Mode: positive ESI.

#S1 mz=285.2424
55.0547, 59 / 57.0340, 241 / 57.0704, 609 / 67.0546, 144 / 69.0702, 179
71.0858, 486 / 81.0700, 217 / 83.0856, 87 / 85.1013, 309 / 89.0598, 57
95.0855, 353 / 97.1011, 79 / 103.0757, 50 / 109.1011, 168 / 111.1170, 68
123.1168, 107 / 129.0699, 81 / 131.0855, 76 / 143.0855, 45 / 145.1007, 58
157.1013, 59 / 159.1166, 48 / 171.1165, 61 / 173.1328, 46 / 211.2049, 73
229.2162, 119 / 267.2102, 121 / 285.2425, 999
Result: [M+H-H2O]+ of MG 14:0, C17H34O4; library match, given at the level the spectrum supports. Class: monoacylglycerol. Observed at 6.9 min.
Peak assignments: 285.2425 precursor; 229.2162 C14H29O2+ (loss of C3H4O); 211.2049 C14H27O+ (loss of C3H6O2); 123.1168 C9H15+; 111.1170 C8H15+; 109.1011 C8H13+; 103.0757 C5H11O2+; 97.1011 C7H13+; 95.0855 C7H11+; 85.1013 C6H13+; 83.0856 C6H11+; 81.0700 C6H9+; 71.0858 C5H11+; 69.0702 C5H9+; 67.0546 C5H7+; 57.0704 C4H9+; 57.0340 C3H5O+; 55.0547 C4H7+

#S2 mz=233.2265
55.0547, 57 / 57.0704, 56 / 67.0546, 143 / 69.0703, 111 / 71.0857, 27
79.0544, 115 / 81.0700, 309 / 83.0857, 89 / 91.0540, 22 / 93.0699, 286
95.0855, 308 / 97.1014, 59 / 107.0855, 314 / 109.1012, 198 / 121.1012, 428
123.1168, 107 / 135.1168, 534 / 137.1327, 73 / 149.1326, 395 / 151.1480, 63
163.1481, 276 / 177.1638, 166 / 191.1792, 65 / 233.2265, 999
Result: Ion formula C17H29+; adduct and structure open. Observed at 8.1 min.
Peak assignments: 233.2265 precursor; 191.1792 C14H23+ (loss of C3H6); 177.1638 C13H21+ (loss of C4H8); 163.1481 C12H19+ (loss of C5H10); 151.1480 C11H19+ (loss of C6H10); 149.1326 C11H17+ (loss of C6H12); 137.1327 C10H17+ (loss of C7H12); 135.1168 C10H15+ (loss of C7H14); 123.1168 C9H15+; 121.1012 C9H13+; 109.1012 C8H13+; 107.0855 C8H11+; 97.1014 C7H13+; 95.0855 C7H11+; 93.0699 C7H9+; 91.0540 C7H7+; 83.0857 C6H11+; 81.0700 C6H9+; 79.0544 C6H7+; 71.0857 C5H11+; 69.0703 C5H9+; 67.0546 C5H7+; 57.0704 C4H9+; 55.0547 C4H7+

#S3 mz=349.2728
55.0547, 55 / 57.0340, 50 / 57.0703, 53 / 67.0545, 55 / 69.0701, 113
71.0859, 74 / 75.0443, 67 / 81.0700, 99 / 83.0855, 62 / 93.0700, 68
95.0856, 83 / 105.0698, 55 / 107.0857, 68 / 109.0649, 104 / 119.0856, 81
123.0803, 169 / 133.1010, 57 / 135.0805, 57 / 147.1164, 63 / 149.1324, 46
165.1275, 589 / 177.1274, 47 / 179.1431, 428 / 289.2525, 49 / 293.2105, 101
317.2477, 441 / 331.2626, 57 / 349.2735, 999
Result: Ion formula C22H37O3+; adduct and structure open. Observed at 7.8 min.
Peak assignments: 349.2735 precursor; 331.2626 C22H35O2+ (loss of H2O); 317.2477 C21H33O2+ (loss of CH4O); 293.2105 C18H29O3+ (loss of C4H8); 289.2525 C20H33O+ (loss of C2H4O2); 179.1431 C12H19O+; 177.1274 C12H17O+; 165.1275 C11H17O+; 149.1324 C11H17+; 147.1164 C11H15+; 135.0805 C9H11O+; 133.1010 C10H13+; 123.0803 C8H11O+; 119.0856 C9H11+; 109.0649 C7H9O+; 107.0857 C8H11+; 105.0698 C8H9+; 95.0856 C7H11+; 93.0700 C7H9+; 83.0855 C6H11+; 81.0700 C6H9+; 75.0443 C3H7O2+; 71.0859 C5H11+; 69.0701 C5H9+; 67.0545 C5H7+; 57.0703 C4H9+; 57.0340 C3H5O+; 55.0547 C4H7+

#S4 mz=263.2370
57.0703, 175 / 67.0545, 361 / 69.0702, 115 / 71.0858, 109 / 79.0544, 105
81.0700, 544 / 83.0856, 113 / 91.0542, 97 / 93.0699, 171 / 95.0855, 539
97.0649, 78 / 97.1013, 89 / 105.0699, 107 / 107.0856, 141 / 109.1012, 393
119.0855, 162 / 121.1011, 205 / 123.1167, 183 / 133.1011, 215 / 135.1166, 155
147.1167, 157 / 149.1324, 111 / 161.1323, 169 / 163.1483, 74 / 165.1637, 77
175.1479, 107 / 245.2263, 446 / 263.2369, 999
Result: Ion formula C18H31O+; adduct and structure open. Observed at 7.2 min.
Peak assignments: 263.2369 precursor; 245.2263 C18H29+ (loss of H2O); 175.1479 C13H19+ (loss of C5H12O); 165.1637 C12H21+ (loss of C6H10O); 163.1483 C12H19+; 161.1323 C12H17+; 149.1324 C11H17+; 147.1167 C11H15+; 135.1166 C10H15+; 133.1011 C10H13+; 123.1167 C9H15+; 121.1011 C9H13+; 119.0855 C9H11+; 109.1012 C8H13+; 107.0856 C8H11+; 105.0699 C8H9+; 97.1013 C7H13+; 97.0649 C6H9O+; 95.0855 C7H11+; 93.0699 C7H9+; 91.0542 C7H7+; 83.0856 C6H11+; 81.0700 C6H9+; 79.0544 C6H7+; 71.0858 C5H11+; 69.0702 C5H9+; 67.0545 C5H7+; 57.0703 C4H9+

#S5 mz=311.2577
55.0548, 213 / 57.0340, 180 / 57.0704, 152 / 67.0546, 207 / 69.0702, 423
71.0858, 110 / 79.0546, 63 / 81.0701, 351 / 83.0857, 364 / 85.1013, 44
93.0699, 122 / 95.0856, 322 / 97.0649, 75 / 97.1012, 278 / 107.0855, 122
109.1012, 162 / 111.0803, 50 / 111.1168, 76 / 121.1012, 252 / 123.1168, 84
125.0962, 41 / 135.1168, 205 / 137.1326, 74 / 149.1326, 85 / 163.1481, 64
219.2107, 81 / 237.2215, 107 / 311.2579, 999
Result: Ion formula C19H35O3+; adduct and structure open. Class: Glycerolipids. Observed at 7.2 min.
Peak assignments: 311.2579 precursor; 237.2215 C16H29O+ (loss of C3H6O2); 219.2107 C16H27+ (loss of C3H8O3); 163.1481 C12H19+; 149.1326 C11H17+; 137.1326 C10H17+; 135.1168 C10H15+; 125.0962 C8H13O+; 123.1168 C9H15+; 121.1012 C9H13+; 111.1168 C8H15+; 111.0803 C7H11O+; 109.1012 C8H13+; 107.0855 C8H11+; 97.1012 C7H13+; 97.0649 C6H9O+; 95.0856 C7H11+; 93.0699 C7H9+; 85.1013 C6H13+; 83.0857 C6H11+; 81.0701 C6H9+; 79.0546 C6H7+; 71.0858 C5H11+; 69.0702 C5H9+; 67.0546 C5H7+; 57.0704 C4H9+; 57.0340 C3H5O+; 55.0548 C4H7+

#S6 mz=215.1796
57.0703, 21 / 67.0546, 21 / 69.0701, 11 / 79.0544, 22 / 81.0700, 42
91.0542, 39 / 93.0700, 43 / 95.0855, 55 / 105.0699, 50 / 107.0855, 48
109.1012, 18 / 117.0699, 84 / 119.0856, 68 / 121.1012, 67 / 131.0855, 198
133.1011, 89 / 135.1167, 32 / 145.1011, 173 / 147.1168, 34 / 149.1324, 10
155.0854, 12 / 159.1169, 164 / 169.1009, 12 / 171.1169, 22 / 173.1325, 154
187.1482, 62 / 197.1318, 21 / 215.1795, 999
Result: Ion formula C16H23+; adduct and structure open. Observed at 7.0 min.
Peak assignments: 215.1795 precursor; 187.1482 C14H19+ (loss of C2H4); 173.1325 C13H17+ (loss of C3H6); 171.1169 C13H15+ (loss of C3H8); 159.1169 C12H15+ (loss of C4H8); 149.1324 C11H17+ (loss of C5H6); 147.1168 C11H15+ (loss of C5H8); 145.1011 C11H13+ (loss of C5H10); 135.1167 C10H15+ (loss of C6H8); 133.1011 C10H13+ (loss of C6H10); 131.0855 C10H11+ (loss of C6H12); 121.1012 C9H13+ (loss of C7H10); 119.0856 C9H11+ (loss of C7H12); 117.0699 C9H9+ (loss of C7H14); 109.1012 C8H13+; 107.0855 C8H11+; 105.0699 C8H9+; 95.0855 C7H11+; 93.0700 C7H9+; 91.0542 C7H7+; 81.0700 C6H9+; 79.0544 C6H7+; 69.0701 C5H9+; 67.0546 C5H7+; 57.0703 C4H9+

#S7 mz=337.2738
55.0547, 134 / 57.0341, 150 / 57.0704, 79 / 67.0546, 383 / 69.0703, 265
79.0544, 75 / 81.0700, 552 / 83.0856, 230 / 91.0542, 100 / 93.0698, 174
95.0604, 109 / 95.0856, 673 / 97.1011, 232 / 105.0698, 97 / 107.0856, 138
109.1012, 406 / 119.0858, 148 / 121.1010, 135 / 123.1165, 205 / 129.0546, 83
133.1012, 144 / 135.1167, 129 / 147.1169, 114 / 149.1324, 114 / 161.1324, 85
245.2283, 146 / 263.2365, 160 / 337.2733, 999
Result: Ion formula C21H37O3+; adduct and structure open. Observed at 7.6 min.
Peak assignments: 337.2733 precursor; 263.2365 C18H31O+ (loss of C3H6O2); 161.1324 C12H17+; 149.1324 C11H17+; 147.1169 C11H15+; 135.1167 C10H15+; 133.1012 C10H13+; 129.0546 C6H9O3+; 123.1165 C9H15+; 121.1010 C9H13+; 119.0858 C9H11+; 109.1012 C8H13+; 107.0856 C8H11+; 105.0698 C8H9+; 97.1011 C7H13+; 95.0856 C7H11+; 93.0698 C7H9+; 91.0542 C7H7+; 83.0856 C6H11+; 81.0700 C6H9+; 79.0544 C6H7+; 69.0703 C5H9+; 67.0546 C5H7+; 57.0704 C4H9+; 57.0341 C3H5O+; 55.0547 C4H7+

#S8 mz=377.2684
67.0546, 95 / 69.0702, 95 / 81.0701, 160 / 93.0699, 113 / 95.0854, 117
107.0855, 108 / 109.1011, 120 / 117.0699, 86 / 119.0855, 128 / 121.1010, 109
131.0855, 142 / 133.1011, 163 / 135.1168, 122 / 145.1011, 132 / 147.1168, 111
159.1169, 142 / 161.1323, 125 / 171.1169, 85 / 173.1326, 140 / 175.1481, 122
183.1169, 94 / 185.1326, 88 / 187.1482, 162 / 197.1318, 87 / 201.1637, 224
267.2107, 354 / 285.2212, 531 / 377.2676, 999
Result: Ion formula C23H37O4+; adduct and structure open. Observed at 7.0 min.
Peak assignments: 377.2676 precursor; 285.2212 C20H29O+ (loss of C3H8O3); 267.2107 C20H27+; 201.1637 C15H21+; 197.1318 C15H17+; 187.1482 C14H19+; 185.1326 C14H17+; 183.1169 C14H15+; 175.1481 C13H19+; 173.1326 C13H17+; 171.1169 C13H15+; 161.1323 C12H17+; 159.1169 C12H15+; 147.1168 C11H15+; 145.1011 C11H13+; 135.1168 C10H15+; 133.1011 C10H13+; 131.0855 C10H11+; 121.1010 C9H13+; 119.0855 C9H11+; 117.0699 C9H9+; 109.1011 C8H13+; 107.0855 C8H11+; 95.0854 C7H11+; 93.0699 C7H9+; 81.0701 C6H9+; 69.0702 C5H9+; 67.0546 C5H7+

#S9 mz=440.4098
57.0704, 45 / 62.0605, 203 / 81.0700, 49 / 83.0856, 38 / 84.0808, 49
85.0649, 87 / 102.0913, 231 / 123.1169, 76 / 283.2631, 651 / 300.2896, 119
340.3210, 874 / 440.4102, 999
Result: Ion C27H54NO3+, likely [M+H]+ of C27H53NO3; structure open. Class: Fatty Acyls. Observed at 7.4 min.
Peak assignments: 440.4102 precursor; 340.3210 C21H42NO2+; 300.2896 C18H38NO2+; 283.2631 C18H35O2+; 123.1169 C9H15+; 102.0913 C5H12NO+; 85.0649 C5H9O+; 84.0808 C5H10N+; 83.0856 C6H11+; 81.0700 C6H9+; 62.0605 C2H8NO+; 57.0704 C4H9+
Chance of each structure for C27H53NO3 [M+H]+: 20% CCCCCCCCCCCCCCCC(=O)OCCN1C(C)(C)CC(O)CC1(C)C (in silico); 80% other

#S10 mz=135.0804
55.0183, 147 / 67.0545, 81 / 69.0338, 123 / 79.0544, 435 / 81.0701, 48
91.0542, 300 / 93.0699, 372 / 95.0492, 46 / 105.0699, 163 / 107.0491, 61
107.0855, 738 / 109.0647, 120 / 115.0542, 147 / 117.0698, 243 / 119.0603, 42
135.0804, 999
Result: Ion formula C9H11O+; adduct and structure open. Observed at 6.9 min.
Peak assignments: 135.0804 precursor; 117.0698 C9H9+ (loss of H2O); 109.0647 C7H9O+ (loss of C2H2); 107.0855 C8H11+ (loss of CO); 107.0491 C7H7O+ (loss of C2H4); 105.0699 C8H9+ (loss of CH2O); 95.0492 C6H7O+ (loss of C3H4); 93.0699 C7H9+ (loss of C2H2O); 91.0542 C7H7+ (loss of C2H4O); 81.0701 C6H9+ (loss of C3H2O); 79.0544 C6H7+ (loss of C3H4O); 69.0338 C4H5O+ (loss of C5H6); 67.0545 C5H7+ (loss of C4H4O); 55.0183 C3H3O+ (loss of C6H8)

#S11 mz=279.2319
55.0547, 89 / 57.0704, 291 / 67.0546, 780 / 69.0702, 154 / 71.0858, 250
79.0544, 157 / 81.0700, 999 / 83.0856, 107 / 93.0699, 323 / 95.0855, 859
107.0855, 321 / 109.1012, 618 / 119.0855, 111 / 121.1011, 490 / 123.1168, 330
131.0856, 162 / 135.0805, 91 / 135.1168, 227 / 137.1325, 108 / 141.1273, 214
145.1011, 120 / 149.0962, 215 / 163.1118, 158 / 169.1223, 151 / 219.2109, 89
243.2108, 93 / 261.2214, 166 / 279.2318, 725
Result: Ion formula C18H31O2+; adduct and structure open. Class: Fatty Acyls. Observed at 7.1 min.
Peak assignments: 279.2318 precursor; 261.2214 C18H29O+ (loss of H2O); 243.2108 C18H27+ (loss of 2 H2O); 219.2109 C16H27+ (loss of C2H4O2); 169.1223 C10H17O2+; 163.1118 C11H15O+; 149.0962 C10H13O+; 145.1011 C11H13+; 141.1273 C9H17O+; 137.1325 C10H17+; 135.1168 C10H15+; 135.0805 C9H11O+; 131.0856 C10H11+; 123.1168 C9H15+; 121.1011 C9H13+; 119.0855 C9H11+; 109.1012 C8H13+; 107.0855 C8H11+; 95.0855 C7H11+; 93.0699 C7H9+; 83.0856 C6H11+; 81.0700 C6H9+; 79.0544 C6H7+; 71.0858 C5H11+; 69.0702 C5H9+; 67.0546 C5H7+; 57.0704 C4H9+; 55.0547 C4H7+

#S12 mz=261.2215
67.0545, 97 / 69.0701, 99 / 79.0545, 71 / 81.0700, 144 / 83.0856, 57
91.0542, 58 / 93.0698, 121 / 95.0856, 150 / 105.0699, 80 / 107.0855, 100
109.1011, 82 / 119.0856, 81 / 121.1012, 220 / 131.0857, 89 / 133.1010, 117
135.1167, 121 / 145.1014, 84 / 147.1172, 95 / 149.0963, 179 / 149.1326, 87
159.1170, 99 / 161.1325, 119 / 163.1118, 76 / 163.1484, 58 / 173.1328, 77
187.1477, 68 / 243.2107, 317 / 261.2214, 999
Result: Ion formula C18H29O+; adduct and structure open. Class: Fatty Acyls. Observed at 7.1 min.
Peak assignments: 261.2214 precursor; 243.2107 C18H27+ (loss of H2O); 187.1477 C14H19+ (loss of C4H10O); 173.1328 C13H17+ (loss of C5H12O); 163.1484 C12H19+ (loss of C6H10O); 163.1118 C11H15O+ (loss of C7H14); 161.1325 C12H17+; 159.1170 C12H15+; 149.1326 C11H17+; 149.0963 C10H13O+; 147.1172 C11H15+; 145.1014 C11H13+; 135.1167 C10H15+; 133.1010 C10H13+; 131.0857 C10H11+; 121.1012 C9H13+; 119.0856 C9H11+; 109.1011 C8H13+; 107.0855 C8H11+; 105.0699 C8H9+; 95.0856 C7H11+; 93.0698 C7H9+; 91.0542 C7H7+; 83.0856 C6H11+; 81.0700 C6H9+; 79.0545 C6H7+; 69.0701 C5H9+; 67.0545 C5H7+

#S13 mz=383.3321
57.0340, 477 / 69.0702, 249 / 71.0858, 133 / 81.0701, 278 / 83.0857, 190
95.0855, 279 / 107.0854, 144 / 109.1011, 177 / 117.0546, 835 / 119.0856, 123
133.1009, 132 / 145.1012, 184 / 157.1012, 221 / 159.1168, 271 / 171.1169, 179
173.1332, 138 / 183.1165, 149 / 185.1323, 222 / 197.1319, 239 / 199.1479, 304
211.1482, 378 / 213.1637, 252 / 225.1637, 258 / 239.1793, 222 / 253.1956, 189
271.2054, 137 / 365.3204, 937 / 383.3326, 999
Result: Ion formula C27H43O+; adduct and structure open. Class: Steroids and steroid derivatives. Observed at 7.6 min.
Peak assignments: 383.3326 precursor; 365.3204 C27H41+ (loss of H2O); 271.2054 C19H27O+; 253.1956 C19H25+; 239.1793 C18H23+; 225.1637 C17H21+; 213.1637 C16H21+; 211.1482 C16H19+; 199.1479 C15H19+; 197.1319 C15H17+; 185.1323 C14H17+; 183.1165 C14H15+; 173.1332 C13H17+; 171.1169 C13H15+; 159.1168 C12H15+; 157.1012 C12H13+; 145.1012 C11H13+; 133.1009 C10H13+; 119.0856 C9H11+; 109.1011 C8H13+; 107.0854 C8H11+; 95.0855 C7H11+; 83.0857 C6H11+; 81.0701 C6H9+; 71.0858 C5H11+; 69.0702 C5H9+; 57.0340 C3H5O+

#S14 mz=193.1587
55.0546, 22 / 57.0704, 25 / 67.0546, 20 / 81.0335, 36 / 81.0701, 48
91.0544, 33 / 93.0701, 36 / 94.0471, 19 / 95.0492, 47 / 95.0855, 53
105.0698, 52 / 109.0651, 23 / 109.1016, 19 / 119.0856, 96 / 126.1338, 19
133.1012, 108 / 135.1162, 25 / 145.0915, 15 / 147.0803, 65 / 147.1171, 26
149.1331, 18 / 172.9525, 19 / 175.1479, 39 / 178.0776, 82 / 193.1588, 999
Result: Ion formula C13H21O+; adduct and structure open. Observed at 7.7 min.
Peak assignments: 193.1588 precursor; 175.1479 C13H19+ (loss of H2O); 149.1331 C11H17+ (loss of C2H4O); 147.1171 C11H15+ (loss of C2H6O); 135.1162 C10H15+ (loss of C3H6O); 133.1012 C10H13+ (loss of C3H8O); 119.0856 C9H11+ (loss of C4H10O); 109.1016 C8H13+ (loss of C5H8O); 109.0651 C7H9O+ (loss of C6H12); 105.0698 C8H9+ (loss of C5H12O); 95.0855 C7H11+ (loss of C6H10O); 95.0492 C6H7O+ (loss of C7H14); 93.0701 C7H9+; 91.0544 C7H7+; 81.0701 C6H9+; 81.0335 C5H5O+; 67.0546 C5H7+; 57.0704 C4H9+; 55.0546 C4H7+
Chance of each structure for C13H20O [M+H]+: 15% 2,4,7-Tridecatrienal, CCCCCC=CCC=CC=CC=O; 4% trideca-5,8-diyn-7-ol, CCCCC#CC(O)C#CCCCC; 81% other

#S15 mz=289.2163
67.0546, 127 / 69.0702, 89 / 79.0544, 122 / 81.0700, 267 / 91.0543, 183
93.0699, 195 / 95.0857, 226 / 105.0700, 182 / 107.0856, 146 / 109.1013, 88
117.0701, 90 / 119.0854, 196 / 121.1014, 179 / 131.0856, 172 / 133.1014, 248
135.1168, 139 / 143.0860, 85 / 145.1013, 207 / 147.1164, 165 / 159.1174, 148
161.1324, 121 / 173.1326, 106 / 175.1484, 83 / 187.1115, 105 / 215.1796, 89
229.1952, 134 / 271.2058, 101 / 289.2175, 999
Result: Ion formula C19H29O2+; adduct and structure open. Observed at 7.2 min.
Peak assignments: 289.2175 precursor; 271.2058 C19H27O+ (loss of H2O); 229.1952 C17H25+ (loss of C2H4O2); 215.1796 C16H23+ (loss of C3H6O2); 187.1115 C13H15O+; 175.1484 C13H19+; 173.1326 C13H17+; 161.1324 C12H17+; 159.1174 C12H15+; 147.1164 C11H15+; 145.1013 C11H13+; 143.0860 C11H11+; 135.1168 C10H15+; 133.1014 C10H13+; 131.0856 C10H11+; 121.1014 C9H13+; 119.0854 C9H11+; 117.0701 C9H9+; 109.1013 C8H13+; 107.0856 C8H11+; 105.0700 C8H9+; 95.0857 C7H11+; 93.0699 C7H9+; 91.0543 C7H7+; 81.0700 C6H9+; 79.0544 C6H7+; 69.0702 C5H9+; 67.0546 C5H7+

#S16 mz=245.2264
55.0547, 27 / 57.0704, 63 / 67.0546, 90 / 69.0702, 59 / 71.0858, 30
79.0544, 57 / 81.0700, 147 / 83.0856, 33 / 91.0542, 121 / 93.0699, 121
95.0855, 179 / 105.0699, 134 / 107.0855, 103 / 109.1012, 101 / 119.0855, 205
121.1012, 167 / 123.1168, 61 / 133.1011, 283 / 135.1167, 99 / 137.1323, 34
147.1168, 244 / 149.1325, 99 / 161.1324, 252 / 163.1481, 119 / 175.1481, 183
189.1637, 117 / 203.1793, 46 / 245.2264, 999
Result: Ion formula C18H29+; adduct and structure open. Observed at 8.0 min.
Peak assignments: 245.2264 precursor; 203.1793 C15H23+ (loss of C3H6); 189.1637 C14H21+ (loss of C4H8); 175.1481 C13H19+ (loss of C5H10); 163.1481 C12H19+ (loss of C6H10); 161.1324 C12H17+ (loss of C6H12); 149.1325 C11H17+ (loss of C7H12); 147.1168 C11H15+ (loss of C7H14); 137.1323 C10H17+; 135.1167 C10H15+; 133.1011 C10H13+; 123.1168 C9H15+; 121.1012 C9H13+; 119.0855 C9H11+; 109.1012 C8H13+; 107.0855 C8H11+; 105.0699 C8H9+; 95.0855 C7H11+; 93.0699 C7H9+; 91.0542 C7H7+; 83.0856 C6H11+; 81.0700 C6H9+; 79.0544 C6H7+; 71.0858 C5H11+; 69.0702 C5H9+; 67.0546 C5H7+; 57.0704 C4H9+; 55.0547 C4H7+

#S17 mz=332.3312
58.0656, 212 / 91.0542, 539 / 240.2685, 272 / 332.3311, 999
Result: Benzyl-dimethyl-tetradecylammonium, CCCCCCCCCCCCCC[N+](C)(C)Cc1ccccc1 or a close isomer (C23H42N, [M]+). Observed at 7.2 min.
Peak assignments: 332.3311 precursor; 240.2685 C16H34N+ (loss of C7H8); 91.0542 C7H7+; 58.0656 C3H8N+
Chance of each structure for C23H42N [M]+: 97% Benzyl-dimethyl-tetradecylammonium, CCCCCCCCCCCCCC[N+](C)(C)Cc1ccccc1; 3% other

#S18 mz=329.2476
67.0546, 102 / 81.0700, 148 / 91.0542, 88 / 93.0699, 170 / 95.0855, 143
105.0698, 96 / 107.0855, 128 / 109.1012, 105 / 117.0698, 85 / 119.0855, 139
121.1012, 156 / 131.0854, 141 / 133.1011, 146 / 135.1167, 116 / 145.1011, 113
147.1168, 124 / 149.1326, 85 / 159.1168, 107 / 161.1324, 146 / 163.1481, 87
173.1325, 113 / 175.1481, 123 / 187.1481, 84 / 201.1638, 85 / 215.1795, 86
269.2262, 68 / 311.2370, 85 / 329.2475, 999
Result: Ion formula C22H33O2+; adduct and structure open. Class: Fatty Acyls. Observed at 7.7 min.
Peak assignments: 329.2475 precursor; 311.2370 C22H31O+ (loss of H2O); 269.2262 C20H29+ (loss of C2H4O2); 215.1795 C16H23+; 201.1638 C15H21+; 187.1481 C14H19+; 175.1481 C13H19+; 173.1325 C13H17+; 163.1481 C12H19+; 161.1324 C12H17+; 159.1168 C12H15+; 149.1326 C11H17+; 147.1168 C11H15+; 145.1011 C11H13+; 135.1167 C10H15+; 133.1011 C10H13+; 131.0854 C10H11+; 121.1012 C9H13+; 119.0855 C9H11+; 117.0698 C9H9+; 109.1012 C8H13+; 107.0855 C8H11+; 105.0698 C8H9+; 95.0855 C7H11+; 93.0699 C7H9+; 91.0542 C7H7+; 81.0700 C6H9+; 67.0546 C5H7+

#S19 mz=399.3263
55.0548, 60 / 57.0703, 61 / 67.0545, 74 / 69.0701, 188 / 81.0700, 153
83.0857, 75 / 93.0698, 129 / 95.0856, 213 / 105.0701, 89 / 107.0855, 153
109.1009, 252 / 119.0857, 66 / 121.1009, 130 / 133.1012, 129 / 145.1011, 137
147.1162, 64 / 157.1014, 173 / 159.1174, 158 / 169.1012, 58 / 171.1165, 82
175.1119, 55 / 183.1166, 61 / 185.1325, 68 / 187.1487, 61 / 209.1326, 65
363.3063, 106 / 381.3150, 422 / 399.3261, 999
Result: Ion formula C27H43O2+; adduct and structure open. Observed at 7.9 min.
Peak assignments: 399.3261 precursor; 381.3150 C27H41O+ (loss of H2O); 209.1326 C16H17+; 187.1487 C14H19+; 185.1325 C14H17+; 183.1166 C14H15+; 175.1119 C12H15O+; 171.1165 C13H15+; 169.1012 C13H13+; 159.1174 C12H15+; 157.1014 C12H13+; 147.1162 C11H15+; 145.1011 C11H13+; 133.1012 C10H13+; 121.1009 C9H13+; 119.0857 C9H11+; 109.1009 C8H13+; 107.0855 C8H11+; 105.0701 C8H9+; 95.0856 C7H11+; 93.0698 C7H9+; 83.0857 C6H11+; 81.0700 C6H9+; 69.0701 C5H9+; 67.0545 C5H7+; 57.0703 C4H9+; 55.0548 C4H7+
Chance of each structure for C27H46O4 [M+H-2H2O]+: 6% CC(CCCC(C)(C)O)C1CCC2C3CC(=O)C4(O)CC(O)CCC4(C)C3CCC12C; 5% CC(CCCC(C)(C)O)C1CCC2C3CC(=O)C4C(O)C(O)CCC4(C)C3CCC12C; 89% other

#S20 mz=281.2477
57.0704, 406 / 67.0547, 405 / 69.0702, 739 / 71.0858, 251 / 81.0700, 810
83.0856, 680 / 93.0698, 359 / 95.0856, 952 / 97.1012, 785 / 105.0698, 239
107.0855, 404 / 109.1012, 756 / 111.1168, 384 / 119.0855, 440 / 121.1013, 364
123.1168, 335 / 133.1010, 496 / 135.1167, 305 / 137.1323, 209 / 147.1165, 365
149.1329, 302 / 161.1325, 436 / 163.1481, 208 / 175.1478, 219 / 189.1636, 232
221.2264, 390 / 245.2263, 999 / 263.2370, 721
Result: Ion formula C18H33O2+; adduct and structure open. Class: Fatty Acyls. Observed at 8.0 min.
Peak assignments: 263.2370 C18H31O+ (loss of H2O); 245.2263 C18H29+ (loss of 2 H2O); 221.2264 C16H29+ (loss of C2H4O2); 163.1481 C12H19+; 149.1329 C11H17+; 147.1165 C11H15+; 137.1323 C10H17+; 135.1167 C10H15+; 133.1010 C10H13+; 123.1168 C9H15+; 121.1013 C9H13+; 119.0855 C9H11+; 111.1168 C8H15+; 109.1012 C8H13+; 107.0855 C8H11+; 105.0698 C8H9+; 97.1012 C7H13+; 95.0856 C7H11+; 93.0698 C7H9+; 83.0856 C6H11+; 81.0700 C6H9+; 71.0858 C5H11+; 69.0702 C5H9+; 67.0547 C5H7+; 57.0704 C4H9+

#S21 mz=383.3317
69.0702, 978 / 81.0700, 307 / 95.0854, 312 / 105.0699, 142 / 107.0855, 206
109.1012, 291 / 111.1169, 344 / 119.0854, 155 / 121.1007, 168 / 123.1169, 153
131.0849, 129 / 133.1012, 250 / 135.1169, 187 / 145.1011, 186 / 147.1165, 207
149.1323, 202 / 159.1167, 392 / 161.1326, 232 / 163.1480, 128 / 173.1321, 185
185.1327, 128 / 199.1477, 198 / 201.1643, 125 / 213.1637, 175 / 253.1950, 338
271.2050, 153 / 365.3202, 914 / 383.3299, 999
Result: Ion formula C27H43O+; adduct and structure open. Class: Steroids and steroid derivatives. Observed at 8.3 min.
Peak assignments: 383.3299 precursor; 365.3202 C27H41+ (loss of H2O); 271.2050 C19H27O+; 253.1950 C19H25+; 213.1637 C16H21+; 201.1643 C15H21+; 199.1477 C15H19+; 185.1327 C14H17+; 173.1321 C13H17+; 163.1480 C12H19+; 161.1326 C12H17+; 159.1167 C12H15+; 149.1323 C11H17+; 147.1165 C11H15+; 145.1011 C11H13+; 135.1169 C10H15+; 133.1012 C10H13+; 131.0849 C10H11+; 123.1169 C9H15+; 121.1007 C9H13+; 119.0854 C9H11+; 111.1169 C8H15+; 109.1012 C8H13+; 107.0855 C8H11+; 105.0699 C8H9+; 95.0854 C7H11+; 81.0700 C6H9+; 69.0702 C5H9+

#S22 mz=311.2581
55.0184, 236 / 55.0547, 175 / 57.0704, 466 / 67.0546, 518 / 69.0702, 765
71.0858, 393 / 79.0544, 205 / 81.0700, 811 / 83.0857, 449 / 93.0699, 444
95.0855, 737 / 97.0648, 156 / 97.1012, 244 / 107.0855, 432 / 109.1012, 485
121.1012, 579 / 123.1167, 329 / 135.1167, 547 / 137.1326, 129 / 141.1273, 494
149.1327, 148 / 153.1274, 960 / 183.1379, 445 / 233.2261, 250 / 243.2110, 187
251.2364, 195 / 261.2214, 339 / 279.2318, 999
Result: Ion formula C19H35O3+; adduct and structure open. Observed at 7.9 min.
Peak assignments: 279.2318 C18H31O2+ (loss of CH4O); 261.2214 C18H29O+ (loss of CH6O2); 251.2364 C17H31O+ (loss of C2H4O2); 243.2110 C18H27+ (loss of CH8O3); 233.2261 C17H29+ (loss of C2H6O3); 183.1379 C11H19O2+; 153.1274 C10H17O+; 149.1327 C11H17+; 141.1273 C9H17O+; 137.1326 C10H17+; 135.1167 C10H15+; 123.1167 C9H15+; 121.1012 C9H13+; 109.1012 C8H13+; 107.0855 C8H11+; 97.1012 C7H13+; 97.0648 C6H9O+; 95.0855 C7H11+; 93.0699 C7H9+; 83.0857 C6H11+; 81.0700 C6H9+; 79.0544 C6H7+; 71.0858 C5H11+; 69.0702 C5H9+; 67.0546 C5H7+; 57.0704 C4H9+; 55.0547 C4H7+; 55.0184 C3H3O+

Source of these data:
Source given for the study: environmental samples
MS platform: Q Exactive
Sample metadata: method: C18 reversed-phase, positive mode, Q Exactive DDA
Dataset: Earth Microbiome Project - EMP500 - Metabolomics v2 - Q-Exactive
